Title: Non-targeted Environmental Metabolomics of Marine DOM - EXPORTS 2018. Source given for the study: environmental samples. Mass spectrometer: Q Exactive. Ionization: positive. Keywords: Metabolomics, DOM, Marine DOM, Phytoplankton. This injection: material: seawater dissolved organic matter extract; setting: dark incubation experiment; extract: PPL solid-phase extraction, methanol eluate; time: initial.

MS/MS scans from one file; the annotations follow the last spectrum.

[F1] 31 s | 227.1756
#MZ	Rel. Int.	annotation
100.1121	1000	C6H14N+
227.1756	500	C12H23N2O2+ precursor
209.1650	336	C12H21N2O+ (loss of H2O)
83.0857	38
[F2] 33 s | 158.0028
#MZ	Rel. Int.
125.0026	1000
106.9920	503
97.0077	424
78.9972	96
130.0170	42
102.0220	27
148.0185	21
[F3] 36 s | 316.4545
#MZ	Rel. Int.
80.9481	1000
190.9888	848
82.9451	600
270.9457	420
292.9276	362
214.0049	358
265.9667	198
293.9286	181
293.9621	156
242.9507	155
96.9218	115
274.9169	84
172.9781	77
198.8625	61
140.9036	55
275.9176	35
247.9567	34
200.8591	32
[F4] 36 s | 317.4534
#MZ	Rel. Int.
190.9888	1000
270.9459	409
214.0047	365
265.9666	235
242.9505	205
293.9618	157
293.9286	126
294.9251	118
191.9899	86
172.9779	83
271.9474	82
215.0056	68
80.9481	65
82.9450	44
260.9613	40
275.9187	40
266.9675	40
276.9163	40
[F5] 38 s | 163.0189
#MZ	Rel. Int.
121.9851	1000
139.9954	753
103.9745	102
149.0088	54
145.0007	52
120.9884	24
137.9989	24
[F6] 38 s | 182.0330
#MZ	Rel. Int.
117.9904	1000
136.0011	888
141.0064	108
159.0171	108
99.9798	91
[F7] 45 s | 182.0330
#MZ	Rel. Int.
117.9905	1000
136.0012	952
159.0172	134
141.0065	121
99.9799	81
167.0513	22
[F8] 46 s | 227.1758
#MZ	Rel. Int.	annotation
100.1122	1000	C6H14N+
227.1756	479	C12H23N2O2+ precursor
209.1651	323	C12H21N2O+ (loss of H2O)
83.0857	42	C6H11+
117.1390	22
[F9] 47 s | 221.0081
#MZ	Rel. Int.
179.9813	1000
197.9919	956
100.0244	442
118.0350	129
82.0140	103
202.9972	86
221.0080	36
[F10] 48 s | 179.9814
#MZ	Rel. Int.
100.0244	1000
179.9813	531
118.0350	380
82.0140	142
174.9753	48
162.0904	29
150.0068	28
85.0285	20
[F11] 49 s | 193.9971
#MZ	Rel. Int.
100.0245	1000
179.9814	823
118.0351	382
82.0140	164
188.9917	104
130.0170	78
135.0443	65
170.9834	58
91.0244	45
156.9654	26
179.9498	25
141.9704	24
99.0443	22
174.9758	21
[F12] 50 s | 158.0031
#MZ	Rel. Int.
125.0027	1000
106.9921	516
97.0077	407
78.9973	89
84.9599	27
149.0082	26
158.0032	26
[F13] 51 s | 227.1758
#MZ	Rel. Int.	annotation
100.1122	1000	C6H14N+
227.1756	507	C12H23N2O2+ precursor
209.1651	325	C12H21N2O+ (loss of H2O)
83.0857	41	C6H11+
[F14] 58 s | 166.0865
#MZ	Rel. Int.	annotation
166.0864	1000	C9H12NO2+ precursor
148.0759	417	C9H10NO+ (loss of H2O)
120.0809	72	C8H10N+ (loss of CH2O2)
138.0915	43	C8H12NO+ (loss of CO)
138.0551	14
134.0599	12
148.1115	9
136.0757	9
107.0730	8
134.0238	8
[F15] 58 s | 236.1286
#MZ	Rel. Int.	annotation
236.1278	1000	C13H18NO3+ precursor
218.1179	50	C13H16NO2+ (loss of H2O)
218.0813	32
176.1073	31	C11H14NO+ (loss of C2H4O2)
192.1014	26	C11H14NO2+ (loss of C2H4O)
190.0857	24	C11H12NO2+ (loss of C2H6O)
126.0552	21	C6H8NO2+
144.0656	16	C6H10NO3+ (loss of C7H8)
200.1069	15	C13H14NO+ (loss of 2 H2O)
190.1220	12	C12H16NO+ (loss of CH2O2)
146.0965	12	C10H12N+ (loss of C3H6O3)
218.1006	11
178.0867	11	C10H12NO2+ (loss of C3H6O)
138.0549	10	C7H8NO2+ (loss of C6H10O)
204.0868	9
162.0913	8	C10H12NO+ (loss of C3H6O2)
98.0601	8	C5H8NO+
136.0617	8
[F16] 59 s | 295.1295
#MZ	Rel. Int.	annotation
295.1306	1000	C14H19N2O5+ precursor
277.1189	149	C14H17N2O4+ (loss of H2O)
251.1391	132	C13H19N2O3+ (loss of CO2)
277.0825	111
102.0914	50	C5H12NO+
249.1233	36	C13H17N2O3+ (loss of CH2O2)
146.0810	34	C6H12NO3+
233.1290	32	C13H17N2O2+ (loss of CH2O3)
259.1086	31	C14H15N2O3+ (loss of 2 H2O)
249.0882	26
231.1136	23	C13H15N2O2+ (loss of CH2O2 + H2O)
235.1085	22	C12H15N2O3+ (loss of C2H4O2)
259.0751	21
278.1019	20	C14H16NO5+ (loss of NH3)
251.1036	19	C12H15N2O4+ (loss of C2H4O)
123.0795	17
277.1543	17
178.1105	16	C10H14N2O+•
[F17] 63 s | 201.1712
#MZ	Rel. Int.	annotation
201.1715	1000	C9H21N4O+ precursor
114.0914	619	C6H12NO+ (loss of C3H9N3)
156.1132	144	C7H14N3O+ (loss of C2H7N)
184.1446	121	C9H18N3O+ (loss of NH3)
131.1180	115	C6H15N2O+ (loss of C3H6N2)
113.1075	79	C6H13N2+ (loss of C3H8N2O)
184.0971	76
127.0501	32
115.0865	30	C5H11N2O+ (loss of C4H10N2)
95.0493	27	C6H7O+
143.1178	27	C7H15N2O+ (loss of C2H6N2)
186.0455	26
183.1112	24
137.0601	23
142.0569	23
84.0809	20
142.0864	18
168.0354	18
[F18] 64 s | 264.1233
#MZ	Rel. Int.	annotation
264.1237	1000	C14H18NO4+ precursor
144.0656	207	C6H10NO3+
246.1120	43	C14H16NO3+ (loss of H2O)
218.1175	25	C13H16NO2+ (loss of CH2O2)
134.0814	23	C5H12NO3+
190.0708	21
247.1102	15
204.1008	14
111.0439	14	C6H7O2+
220.1342	13	C13H18NO2+ (loss of CO2)
202.1224	13	C13H16NO+ (loss of CH2O3)
200.1071	11	C13H14NO+ (loss of CH2O2 + H2O)
104.0706	10	C4H10NO2+
85.0286	10	C4H5O2+
219.1138	10
129.0548	10	C6H9O3+
137.0594	9	C8H9O2+
229.0707	9
[F19] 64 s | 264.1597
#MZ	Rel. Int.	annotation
264.1597	1000	C15H22NO3+ precursor
144.0656	239	C6H10NO3+
246.1121	41
190.0716	29
218.1173	26	C13H16NO2+ (loss of C2H6O)
134.0812	18	C5H12NO3+
202.1234	17	C13H16NO+ (loss of C2H6O2)
204.1020	14	C12H14NO2+ (loss of C3H8O)
246.0739	13
220.1303	13
111.0443	12	C6H7O2+
104.0706	12	C4H10NO2+
200.1084	12
246.1501	11
232.1180	11
247.1101	10
129.0547	9
110.0601	8
[F20] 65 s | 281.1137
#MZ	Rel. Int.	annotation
281.1146	1000	C13H17N2O5+ precursor
263.1031	289	C13H15N2O4+ (loss of H2O)
263.1391	113
245.0921	63	C13H13N2O3+ (loss of 2 H2O)
235.1070	59	C12H15N2O3+ (loss of CH2O2)
219.1133	55	C12H15N2O2+ (loss of CH2O3)
217.0994	39
264.0883	35
237.1225	32
263.0666	32
245.1287	27
193.0978	24	C10H13N2O2+ (loss of C3H4O3)
218.0817	23	C12H12NO3+ (loss of CH5NO2)
221.0918	22	C11H13N2O3+ (loss of C2H4O2)
236.0919	22	C12H14NO4+ (loss of CH3NO)
191.0813	20	C10H11N2O2+ (loss of C3H6O3)
246.0759	19	C13H12NO4+ (loss of H2O + NH3)
235.1454	16

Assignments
F1 (227.1756): Ion formula C12H23N2O2+; adduct and structure open.
F2 (158.0028): Not annotated.
F3 (316.4545): No annotation.
F4 (317.4534): Not annotated.
F5 (163.0189): Not annotated.
F6 (182.0330): Not annotated.
F7 (182.0330): No confident match or formula.
F8 (227.1758): Ion formula C12H23N2O2+; adduct and structure open.
F9 (221.0081): Unassigned.
F10 (179.9814): Unknown.
F11 (193.9971): Unknown.
F12 (158.0031): No annotation.
F13 (227.1758): Ion formula C12H23N2O2+; adduct and structure open.
F14 (166.0865): Ion formula C9H12NO2+; adduct and structure open.
F15 (236.1286): Ion formula C13H18NO3+; adduct and structure open.
F16 (295.1295): Ion formula C14H19N2O5+; adduct and structure open.
F17 (201.1712): Ion C9H21N4O+, likely [M+H]+ of C9H20N4O; structure open.
F18 (264.1233): Ion formula C14H18NO4+; adduct and structure open.
F19 (264.1597): Ion formula C15H22NO3+; adduct and structure open.
F20 (281.1137): Ion formula C13H17N2O5+; adduct and structure open.
